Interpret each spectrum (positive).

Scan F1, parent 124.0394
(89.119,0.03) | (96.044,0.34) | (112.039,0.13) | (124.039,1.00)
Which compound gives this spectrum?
Ion C6H6NO2+, likely [M+H]+ of C6H5NO2; structure open. Estimated probability 0.98. Elutes at 1.2 min.
Candidates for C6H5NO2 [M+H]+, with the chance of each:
- Isonicotinic acid, O=C(O)c1ccncc1 0.27
- Picolinic acid, O=C(O)c1ccccn1 0.04
- other 0.69

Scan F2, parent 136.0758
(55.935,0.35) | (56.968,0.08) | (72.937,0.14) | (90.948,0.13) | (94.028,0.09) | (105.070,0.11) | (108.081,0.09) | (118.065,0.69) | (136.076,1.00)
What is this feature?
Peaks explained: 118.065 C8H8N+, 108.081 C7H10N+, 94.028 C5H4NO+. Ion formula C8H10NO+; adduct and structure open. Estimated probability 0.99. Elutes at 1.2 min.

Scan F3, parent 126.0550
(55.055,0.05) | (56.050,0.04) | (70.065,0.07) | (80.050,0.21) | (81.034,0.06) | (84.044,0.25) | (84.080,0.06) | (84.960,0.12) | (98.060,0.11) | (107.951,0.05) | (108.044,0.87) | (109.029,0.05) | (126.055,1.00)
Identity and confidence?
Ion C6H8NO2+, likely [M+H]+ of C6H7NO2; structure open. Estimated probability 0.94. Elutes at 1.2 min.
Candidates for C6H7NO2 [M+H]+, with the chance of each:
- 4-Aminocatechol, Nc1ccc(O)c(O)c1 0.13
- 3-aminobenzene-1,2-diol, Nc1cccc(O)c1O 0.03
- 4-aminobenzene-1,3-diol, Nc1ccc(O)cc1O 0.03
- other 0.81

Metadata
Species: Mus musculus
Instrument: Q Exactive
Preparation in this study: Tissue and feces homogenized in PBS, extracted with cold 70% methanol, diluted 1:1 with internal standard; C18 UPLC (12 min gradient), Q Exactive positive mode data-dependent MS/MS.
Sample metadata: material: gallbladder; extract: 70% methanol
Study: BAAT knockout mouse metabolome
